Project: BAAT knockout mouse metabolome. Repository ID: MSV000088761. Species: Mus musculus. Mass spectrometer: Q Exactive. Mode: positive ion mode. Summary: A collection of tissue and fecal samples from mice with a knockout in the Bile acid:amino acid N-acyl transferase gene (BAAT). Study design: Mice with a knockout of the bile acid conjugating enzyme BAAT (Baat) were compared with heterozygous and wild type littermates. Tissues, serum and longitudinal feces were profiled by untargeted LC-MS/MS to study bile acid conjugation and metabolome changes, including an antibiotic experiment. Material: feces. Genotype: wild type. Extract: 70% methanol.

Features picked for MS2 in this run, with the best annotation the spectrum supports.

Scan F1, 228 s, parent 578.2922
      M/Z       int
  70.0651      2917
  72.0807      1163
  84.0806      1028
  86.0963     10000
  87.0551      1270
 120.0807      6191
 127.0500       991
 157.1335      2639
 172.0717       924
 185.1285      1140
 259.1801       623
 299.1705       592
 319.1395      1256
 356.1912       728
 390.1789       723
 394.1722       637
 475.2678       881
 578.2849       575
Likely formula C26H39N7O8 ([M+H]+, ion C26H40N7O8+). Likely class: Polypeptides.

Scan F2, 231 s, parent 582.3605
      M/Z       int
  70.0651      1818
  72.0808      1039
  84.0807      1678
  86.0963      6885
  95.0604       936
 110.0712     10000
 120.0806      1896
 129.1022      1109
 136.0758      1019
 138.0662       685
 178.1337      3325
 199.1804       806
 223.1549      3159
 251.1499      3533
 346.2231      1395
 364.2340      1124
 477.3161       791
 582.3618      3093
Likely formula C27H47N7O7 ([M+H]+, ion C27H48N7O7+).

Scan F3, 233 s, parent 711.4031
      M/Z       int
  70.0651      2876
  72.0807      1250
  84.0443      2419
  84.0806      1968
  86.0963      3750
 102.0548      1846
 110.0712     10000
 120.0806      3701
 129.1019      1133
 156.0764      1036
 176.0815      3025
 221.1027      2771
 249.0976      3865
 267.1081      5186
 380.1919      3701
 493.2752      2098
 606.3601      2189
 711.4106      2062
Likely formula C32H54N8O10 ([M+H]+, ion C32H55N8O10+). Likely class: Polypeptides.

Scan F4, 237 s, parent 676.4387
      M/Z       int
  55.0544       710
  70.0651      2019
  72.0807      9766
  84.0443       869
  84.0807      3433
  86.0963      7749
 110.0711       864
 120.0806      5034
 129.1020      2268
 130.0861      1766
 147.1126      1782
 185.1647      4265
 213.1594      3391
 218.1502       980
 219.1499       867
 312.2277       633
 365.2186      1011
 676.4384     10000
Likely formula C34H57N7O7 ([M+H]+, ion C34H58N7O7+).

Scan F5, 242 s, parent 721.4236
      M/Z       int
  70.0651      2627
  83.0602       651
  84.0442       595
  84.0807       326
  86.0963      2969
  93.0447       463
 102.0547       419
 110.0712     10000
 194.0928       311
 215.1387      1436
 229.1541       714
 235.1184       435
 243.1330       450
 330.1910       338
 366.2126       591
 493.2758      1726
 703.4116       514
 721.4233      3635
Likely formula C34H56N8O9 ([M+H]+, ion C34H57N8O9+). Likely class: Polypeptides.

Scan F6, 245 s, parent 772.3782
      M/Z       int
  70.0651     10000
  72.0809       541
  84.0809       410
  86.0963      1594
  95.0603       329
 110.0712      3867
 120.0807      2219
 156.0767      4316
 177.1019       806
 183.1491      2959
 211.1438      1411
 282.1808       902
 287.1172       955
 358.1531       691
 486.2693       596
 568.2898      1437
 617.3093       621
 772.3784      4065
Likely formula C36H53N9O8S ([M+H]+, ion C36H54N9O8S+).

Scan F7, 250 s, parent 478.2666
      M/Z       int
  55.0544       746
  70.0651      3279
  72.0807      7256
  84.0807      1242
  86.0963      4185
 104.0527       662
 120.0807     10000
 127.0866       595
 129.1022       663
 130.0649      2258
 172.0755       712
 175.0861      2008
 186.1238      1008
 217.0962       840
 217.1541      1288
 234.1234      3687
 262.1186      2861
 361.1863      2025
Likely formula C23H35N5O6 ([M+H]+, ion C23H36N5O6+). Likely class: Polypeptides.
Ranked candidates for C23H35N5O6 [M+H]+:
  0.22 CC(C)C(NC(=O)C(NC(=O)C(Cc1ccccc1)NC(=O)C(N)CC(N)=O)C(C)C)C(=O)O (in silico)
  0.78 other

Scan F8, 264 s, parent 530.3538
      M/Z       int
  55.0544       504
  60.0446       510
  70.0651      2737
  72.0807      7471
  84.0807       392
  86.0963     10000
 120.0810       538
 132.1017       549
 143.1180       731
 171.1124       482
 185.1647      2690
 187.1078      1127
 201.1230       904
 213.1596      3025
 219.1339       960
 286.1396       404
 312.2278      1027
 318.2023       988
Likely formula C25H47N5O7 ([M+H]+, ion C25H48N5O7+). Likely class: Carboxylic acids and derivatives.

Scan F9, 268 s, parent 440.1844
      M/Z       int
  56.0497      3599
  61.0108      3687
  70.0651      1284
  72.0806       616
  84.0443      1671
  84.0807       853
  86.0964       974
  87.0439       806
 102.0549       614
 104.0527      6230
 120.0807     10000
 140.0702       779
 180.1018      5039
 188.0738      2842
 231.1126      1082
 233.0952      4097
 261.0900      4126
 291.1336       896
Likely formula C20H29N3O6S ([M+H]+, ion C20H30N3O6S+).
Ranked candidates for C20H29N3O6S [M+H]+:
  0.23 COC(=O)C(Cc1ccccc1)NC(=O)C(CCC(=O)O)NC(=O)C(N)CCSC (in silico)
  0.77 other

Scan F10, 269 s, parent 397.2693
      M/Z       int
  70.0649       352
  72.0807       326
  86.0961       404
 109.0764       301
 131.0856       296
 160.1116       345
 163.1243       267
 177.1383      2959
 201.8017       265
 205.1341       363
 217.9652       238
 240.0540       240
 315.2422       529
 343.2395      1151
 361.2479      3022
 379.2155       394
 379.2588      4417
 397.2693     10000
The ion is C21H37N2O5+. Possibly formed in the source.

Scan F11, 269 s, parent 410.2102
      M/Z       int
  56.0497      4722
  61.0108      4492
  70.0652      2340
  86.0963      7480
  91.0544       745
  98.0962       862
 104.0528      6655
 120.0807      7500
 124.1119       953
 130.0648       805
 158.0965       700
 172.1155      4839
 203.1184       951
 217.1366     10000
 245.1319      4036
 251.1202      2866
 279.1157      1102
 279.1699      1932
Likely formula C20H31N3O4S ([M+H]+, ion C20H32N3O4S+). Likely class: Polypeptides.
Ranked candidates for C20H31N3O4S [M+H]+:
  0.45 Met-Ile-Phe, CCC(C)C(NC(=O)C(N)CCSC)C(=O)NC(Cc1ccccc1)C(=O)O
  0.20 Met-Leu-Phe acetate salt, CSCCC(N)C(=O)NC(CC(C)C)C(=O)NC(Cc1ccccc1)C(=O)O
  0.35 other

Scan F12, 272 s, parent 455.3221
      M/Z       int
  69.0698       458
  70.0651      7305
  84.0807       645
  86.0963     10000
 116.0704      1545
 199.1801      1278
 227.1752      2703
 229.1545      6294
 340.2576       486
Likely formula C23H42N4O5 ([M+H]+, ion C23H43N4O5+). Likely class: Polypeptides.

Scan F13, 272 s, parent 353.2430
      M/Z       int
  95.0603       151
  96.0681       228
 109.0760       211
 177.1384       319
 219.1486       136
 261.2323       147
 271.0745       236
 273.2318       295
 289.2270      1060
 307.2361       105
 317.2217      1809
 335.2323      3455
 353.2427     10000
Likely formula C19H32N2O4 ([M+H]+, ion C19H33N2O4+).

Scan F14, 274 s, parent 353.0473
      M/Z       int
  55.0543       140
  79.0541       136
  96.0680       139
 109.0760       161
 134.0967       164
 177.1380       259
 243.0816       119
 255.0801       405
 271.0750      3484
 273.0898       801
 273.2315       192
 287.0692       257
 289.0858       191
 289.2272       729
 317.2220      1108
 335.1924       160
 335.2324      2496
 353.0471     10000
Not annotated.

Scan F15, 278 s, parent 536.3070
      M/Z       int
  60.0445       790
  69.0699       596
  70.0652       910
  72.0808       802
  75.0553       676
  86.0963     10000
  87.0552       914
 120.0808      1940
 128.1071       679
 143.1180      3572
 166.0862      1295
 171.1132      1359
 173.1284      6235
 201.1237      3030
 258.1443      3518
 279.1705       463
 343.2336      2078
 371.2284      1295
Likely formula C26H41N5O7 ([M+H]+, ion C26H42N5O7+). Likely class: Polypeptides.

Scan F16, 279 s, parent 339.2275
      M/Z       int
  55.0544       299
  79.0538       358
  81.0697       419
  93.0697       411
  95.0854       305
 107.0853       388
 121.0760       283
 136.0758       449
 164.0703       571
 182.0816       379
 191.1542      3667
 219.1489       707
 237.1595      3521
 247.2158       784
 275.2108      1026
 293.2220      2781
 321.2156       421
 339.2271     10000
The ion is C18H31N2O4+.

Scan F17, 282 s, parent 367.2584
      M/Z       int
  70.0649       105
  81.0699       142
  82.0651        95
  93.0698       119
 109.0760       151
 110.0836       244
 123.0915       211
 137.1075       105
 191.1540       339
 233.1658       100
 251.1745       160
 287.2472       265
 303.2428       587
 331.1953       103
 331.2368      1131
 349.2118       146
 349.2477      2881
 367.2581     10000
Likely formula C20H34N2O4 ([M+H]+, ion C20H35N2O4+).

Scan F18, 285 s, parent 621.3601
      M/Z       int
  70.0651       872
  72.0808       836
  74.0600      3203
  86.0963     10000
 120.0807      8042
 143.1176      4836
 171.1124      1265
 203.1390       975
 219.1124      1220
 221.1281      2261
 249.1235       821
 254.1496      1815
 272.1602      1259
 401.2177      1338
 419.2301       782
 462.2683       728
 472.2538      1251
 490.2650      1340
Likely formula C30H48N6O8 ([M+H]+, ion C30H49N6O8+).

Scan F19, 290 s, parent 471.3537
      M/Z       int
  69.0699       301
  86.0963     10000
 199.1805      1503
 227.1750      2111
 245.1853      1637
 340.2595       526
Likely formula C24H46N4O5 ([M+H]+, ion C24H47N4O5+).

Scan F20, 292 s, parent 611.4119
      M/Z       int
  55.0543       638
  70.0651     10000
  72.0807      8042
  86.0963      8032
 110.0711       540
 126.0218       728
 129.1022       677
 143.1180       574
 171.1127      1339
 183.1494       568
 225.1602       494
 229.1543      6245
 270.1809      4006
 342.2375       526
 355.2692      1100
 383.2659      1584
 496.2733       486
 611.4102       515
Likely formula C30H54N6O7 ([M+H]+, ion C30H55N6O7+).

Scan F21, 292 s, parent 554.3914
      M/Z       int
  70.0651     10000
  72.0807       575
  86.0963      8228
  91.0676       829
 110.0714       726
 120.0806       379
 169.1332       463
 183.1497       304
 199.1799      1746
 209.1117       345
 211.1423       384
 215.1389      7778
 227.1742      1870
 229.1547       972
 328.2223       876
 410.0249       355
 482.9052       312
Likely formula C28H51N5O6 ([M+H]+, ion C28H52N5O6+). Likely class: Polypeptides.

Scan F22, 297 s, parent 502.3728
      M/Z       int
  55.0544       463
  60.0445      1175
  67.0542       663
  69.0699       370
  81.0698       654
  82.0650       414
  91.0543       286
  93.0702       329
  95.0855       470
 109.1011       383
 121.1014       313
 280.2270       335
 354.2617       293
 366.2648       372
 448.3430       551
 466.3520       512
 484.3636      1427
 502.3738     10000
Best ion formula, uncertain: C27H52NO7+.

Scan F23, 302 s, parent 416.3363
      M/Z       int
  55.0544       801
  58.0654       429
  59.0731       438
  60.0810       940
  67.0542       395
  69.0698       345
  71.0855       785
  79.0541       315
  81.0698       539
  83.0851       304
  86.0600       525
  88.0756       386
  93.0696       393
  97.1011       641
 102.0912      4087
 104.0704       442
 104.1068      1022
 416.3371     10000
Best ion formula, uncertain: C23H46NO5+.

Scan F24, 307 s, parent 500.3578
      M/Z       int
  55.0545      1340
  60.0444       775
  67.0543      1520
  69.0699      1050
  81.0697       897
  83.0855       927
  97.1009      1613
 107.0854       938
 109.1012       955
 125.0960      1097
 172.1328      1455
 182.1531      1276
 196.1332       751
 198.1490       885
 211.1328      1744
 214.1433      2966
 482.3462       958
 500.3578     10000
Best ion formula, uncertain: C27H50NO7+.

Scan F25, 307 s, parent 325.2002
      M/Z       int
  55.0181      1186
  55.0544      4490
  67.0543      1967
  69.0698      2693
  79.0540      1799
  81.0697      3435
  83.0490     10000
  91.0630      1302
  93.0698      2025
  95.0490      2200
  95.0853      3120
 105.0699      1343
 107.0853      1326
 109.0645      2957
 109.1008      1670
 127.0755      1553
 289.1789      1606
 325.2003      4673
The ion is C18H29O5+.

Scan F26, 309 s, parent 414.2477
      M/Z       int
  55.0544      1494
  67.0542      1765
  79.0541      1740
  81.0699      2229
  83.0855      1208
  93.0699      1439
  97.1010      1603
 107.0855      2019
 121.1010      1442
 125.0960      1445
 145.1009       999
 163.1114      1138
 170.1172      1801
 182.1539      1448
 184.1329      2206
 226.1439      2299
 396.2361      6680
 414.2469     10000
Ion C21H36NO7+; neutral C21H35NO7, RDBE 5; structure open.

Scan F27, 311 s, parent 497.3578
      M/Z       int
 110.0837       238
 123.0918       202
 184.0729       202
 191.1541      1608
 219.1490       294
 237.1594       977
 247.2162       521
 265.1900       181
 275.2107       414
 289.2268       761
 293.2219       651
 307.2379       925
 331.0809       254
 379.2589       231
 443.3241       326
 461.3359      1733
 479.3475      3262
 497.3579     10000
Best ion formula, uncertain: C27H49N2O6+.

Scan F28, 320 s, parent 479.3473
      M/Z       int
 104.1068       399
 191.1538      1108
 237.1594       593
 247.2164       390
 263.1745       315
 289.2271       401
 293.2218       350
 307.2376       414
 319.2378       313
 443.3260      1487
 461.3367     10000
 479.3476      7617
The ion is C27H47N2O5+.

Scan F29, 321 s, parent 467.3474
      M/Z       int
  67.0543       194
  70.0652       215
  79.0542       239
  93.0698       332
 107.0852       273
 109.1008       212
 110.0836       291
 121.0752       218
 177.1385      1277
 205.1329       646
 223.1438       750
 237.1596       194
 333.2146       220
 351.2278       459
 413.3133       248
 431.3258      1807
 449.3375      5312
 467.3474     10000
The ion is C26H47N2O5+. Likely class: Fatty Acyls.
